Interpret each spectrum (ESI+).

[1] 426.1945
113.059 [21.3][C6H9O2+]  117.054 [32.6][C5H9O3+]  159.064 [100.0][C7H11O4+]  171.064 [19.8][C8H11O4+]  173.080 [25.9][C8H13O4+]  229.106 [12.5][C11H17O5+]  233.101 [8.7][C10H17O6+]  275.111 [8.2][C12H19O7+]  289.126 [18.0][C13H21O7+]  349.147 [3.1]  408.228 [39.7]
Which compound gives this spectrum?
Likely formula C17H28O11 ([M+NH4]+, ion C17H32NO11+). (p = 0.97). RT = 5.7 min

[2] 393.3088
81.070 [8.0][C6H9+]  84.080 [5.6][C5H10N+]  85.064 [13.4][C5H9O+]  87.091 [3.3]  88.075 [12.9][C4H10NO+]  91.054 [4.6][C7H7+]  93.069 [16.8][C7H9+]  105.069 [18.8][C8H9+]  111.080 [4.5][C7H11O+]  112.075 [6.9][C6H10NO+]  114.091 [36.0][C6H12NO+]  119.085 [7.1][C9H11+]  130.085 [16.8][C6H12NO2+]  133.100 [4.1][C10H13+]  138.127 [3.5]  147.112 [100.0][C6H15N2O2+]  161.131 [6.3][C12H17+]  197.164 [10.2][C11H21N2O+]  215.174 [60.8][C11H23N2O2+]  325.247 [19.9][C18H33N2O3+]  384.225 [3.3]  393.309 [26.6][C23H41N2O3+ (precursor)]
Best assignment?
Likely formula C23H40N2O3 ([M+H]+, ion C23H41N2O3+). (p = 0.90). RT = 5.9 min

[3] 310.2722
84.080 [5.2][C5H10N+]  86.060 [7.9][C4H8NO+]  88.075 [19.0][C4H10NO+]  98.096 [2.7][C6H12N+]  100.075 [22.8][C5H10NO+]  106.086 [2.8][C4H12NO2+]  118.085 [2.5][C5H12NO2+]  138.127 [5.0][C9H16N+]  154.122 [27.3][C9H16NO+]  156.137 [12.3][C9H18NO+]  166.158 [12.0][C11H20N+]  172.132 [9.1][C9H18NO2+]  173.140 [1.7]  174.148 [11.8][C9H20NO2+]  186.148 [15.2][C10H20NO2+]  222.184 [2.4][C14H24NO+]  224.199 [12.0][C14H26NO+]  240.194 [38.2][C14H26NO2+]  242.210 [44.3][C14H28NO2+]  292.261 [1.6]  301.202 [1.7]  310.272 [100.0][C19H36NO2+ (precursor)]
Annotation?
The ion is C19H36NO2+. (p = 0.99). RT = 5.7 min

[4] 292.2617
84.080 [10.3][C5H10N+]  86.060 [9.7][C4H8NO+]  88.075 [37.9][C4H10NO+]  100.075 [42.0][C5H10NO+]  126.127 [3.2][C8H16N+]  138.127 [23.1][C9H16N+]  152.142 [2.4]  154.122 [39.4][C9H16NO+]  156.137 [42.4][C9H18NO+]  168.137 [19.0][C10H18NO+]  222.184 [32.3][C14H24NO+]  224.199 [77.8][C14H26NO+]  292.262 [100.0][C19H34NO+ (precursor)]
What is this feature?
The ion is C19H34NO+. (p = 0.97). RT = 5.5 min

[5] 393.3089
81.070 [8.2][C6H9+]  84.080 [8.5][C5H10N+]  85.064 [19.1][C5H9O+]  87.091 [3.6]  88.075 [14.1][C4H10NO+]  91.054 [5.9][C7H7+]  93.069 [19.2][C7H9+]  105.069 [19.2][C8H9+]  111.080 [5.0][C7H11O+]  112.075 [7.8][C6H10NO+]  114.091 [39.4][C6H12NO+]  119.085 [7.7][C9H11+]  130.085 [16.9][C6H12NO2+]  131.117 [3.6]  133.100 [3.8]  138.127 [3.8]  147.112 [100.0][C6H15N2O2+]  161.131 [6.2][C12H17+]  197.163 [9.8][C11H21N2O+]  215.174 [61.3][C11H23N2O2+]  325.247 [19.3][C18H33N2O3+]  393.308 [27.0][C23H41N2O3+ (precursor)]
Annotation?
Likely formula C23H40N2O3 ([M+H]+, ion C23H41N2O3+). (p = 0.90). RT = 5.7 min

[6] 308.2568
84.044 [3.1]  84.080 [6.1][C5H10N+]  86.060 [8.0][C4H8NO+]  87.044 [17.3][C4H7O2+]  98.059 [18.1][C5H8NO+]  102.054 [11.1][C4H8NO2+]  104.070 [78.8][C4H10NO2+]  116.070 [50.1][C5H10NO2+]  152.106 [6.8][C9H14NO+]  166.158 [6.4][C11H20N+]  170.117 [51.6][C9H16NO2+]  172.132 [48.9][C9H18NO2+]  184.132 [24.1][C10H18NO2+]  238.179 [40.6][C14H24NO2+]  240.194 [98.5][C14H26NO2+]  308.256 [100.0][C19H34NO2+ (precursor)]
Which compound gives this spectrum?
The ion is C19H34NO2+. (p = 1.00). RT = 5.7 min

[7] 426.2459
96.080 [28.4][C6H10N+]  100.111 [10.7][C6H14N+]  111.043 [5.4][C6H7O2+]  113.059 [8.8][C6H9O2+]  117.054 [53.3][C5H9O3+]  128.070 [4.6][C6H10NO2+]  159.064 [100.0][C7H11O4+]  171.064 [7.3][C8H11O4+]  173.080 [10.8][C8H13O4+]  182.153 [8.3][C11H20NO+]  191.090 [4.3][C8H15O5+]  209.164 [5.0]  210.147 [16.1][C12H20NO2+]  233.100 [16.7][C10H17O6+]  275.111 [17.6][C12H19O7+]  277.142 [5.0][C16H21O4+]  289.126 [6.9][C13H21O7+]  349.147 [7.6]  390.225 [3.6]  391.157 [5.8]  408.235 [8.7][C22H34NO6+]  426.248 [4.7][C22H36NO7+ (precursor)]
What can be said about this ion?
Tentative composition C22H36NO7+. (p = 0.52). RT = 5.6 min

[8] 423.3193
81.070 [11.9][C6H9+]  84.080 [6.8][C5H10N+]  88.075 [13.2][C4H10NO+]  93.069 [12.6][C7H9+]  105.069 [8.3][C8H9+]  107.085 [8.9][C8H11+]  112.075 [13.9][C6H10NO+]  114.091 [47.0][C6H12NO+]  117.069 [5.6][C9H9+]  119.085 [6.3][C9H11+]  130.085 [17.7][C6H12NO2+]  131.085 [7.6][C10H11+]  133.100 [7.5][C10H13+]  147.112 [100.0][C6H15N2O2+]  149.132 [6.0][C11H17+]  159.115 [14.0][C12H15+]  177.126 [7.8][C12H17O+]  197.164 [13.7][C11H21N2O+]  215.174 [78.0][C11H23N2O2+]  323.231 [36.3][C18H31N2O3+]  391.293 [12.4][C23H39N2O3+]  423.319 [33.0][C24H43N2O4+ (precursor)]
Which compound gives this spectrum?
Likely formula C24H42N2O4 ([M+H]+, ion C24H43N2O4+). (p = 0.96). RT = 5.8 min

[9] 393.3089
81.070 [7.3][C6H9+]  84.080 [5.5][C5H10N+]  85.064 [10.1][C5H9O+]  87.091 [3.5]  88.075 [12.5][C4H10NO+]  91.054 [3.8]  93.069 [16.3][C7H9+]  105.069 [18.2][C8H9+]  111.080 [4.3][C7H11O+]  112.075 [7.0][C6H10NO+]  114.091 [36.7][C6H12NO+]  119.085 [7.1][C9H11+]  130.085 [17.1][C6H12NO2+]  133.100 [3.3]  138.127 [3.6]  147.112 [100.0][C6H15N2O2+]  161.131 [6.4][C12H17+]  197.164 [10.2][C11H21N2O+]  215.174 [61.5][C11H23N2O2+]  307.236 [3.5]  325.246 [19.1][C18H33N2O3+]  393.309 [25.7][C23H41N2O3+ (precursor)]
Identity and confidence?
Likely formula C23H40N2O3 ([M+H]+, ion C23H41N2O3+). (p = 0.90). RT = 5.8 min

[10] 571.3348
79.054 [4.7][C6H7+]  93.069 [5.0][C7H9+]  94.064 [6.4][C6H8N+]  95.049 [3.8]  96.080 [7.2][C6H10N+]  98.096 [3.9]  105.069 [5.2][C8H9+]  107.085 [4.9][C8H11+]  119.085 [4.3][C9H11+]  133.100 [4.7][C10H13+]  150.090 [6.6][C9H12NO+]  150.127 [5.3][C10H16N+]  178.122 [14.5][C11H16NO+]  196.132 [5.9][C11H18NO2+]  300.230 [4.0]  318.241 [5.1][C20H32NO2+]  450.298 [6.7][C29H40NO3+]  485.335 [4.9][C29H45N2O4+]  509.334 [15.1][C31H45N2O4+]  527.344 [100.0][C31H47N2O5+]  553.371 [3.9]  571.331 [29.5][C32H47N2O7+ (precursor)]
Annotation?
Likely formula C32H46N2O7 ([M+H]+, ion C32H47N2O7+). (p = 0.90). RT = 5.8 min

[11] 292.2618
84.080 [9.5][C5H10N+]  86.060 [10.3][C4H8NO+]  88.075 [38.2][C4H10NO+]  95.085 [2.6]  100.075 [39.5][C5H10NO+]  126.127 [3.1][C8H16N+]  138.127 [22.4][C9H16N+]  154.122 [40.8][C9H16NO+]  156.137 [40.4][C9H18NO+]  168.137 [20.2][C10H18NO+]  222.184 [33.4][C14H24NO+]  224.200 [77.5][C14H26NO+]  262.216 [2.9]  292.262 [100.0][C19H34NO+ (precursor)]
Which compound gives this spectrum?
The ion is C19H34NO+. (p = 0.97). RT = 5.9 min

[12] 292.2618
84.080 [9.2][C5H10N+]  86.060 [8.9][C4H8NO+]  88.075 [36.6][C4H10NO+]  95.085 [2.3]  100.075 [40.0][C5H10NO+]  126.127 [3.4][C8H16N+]  138.127 [23.2][C9H16N+]  152.143 [2.3]  154.122 [39.6][C9H16NO+]  156.137 [40.8][C9H18NO+]  168.137 [20.3][C10H18NO+]  222.184 [32.8][C14H24NO+]  224.199 [76.7][C14H26NO+]  292.262 [100.0][C19H34NO+ (precursor)]
What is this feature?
The ion is C19H34NO+. (p = 0.97). RT = 5.8 min

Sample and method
Source given for the study: environmental samples
Instrument: Q Exactive
This injection: material: sea spray aerosol; bloom: 1; setting: BEAST 2018 mesocosm experiment
Title: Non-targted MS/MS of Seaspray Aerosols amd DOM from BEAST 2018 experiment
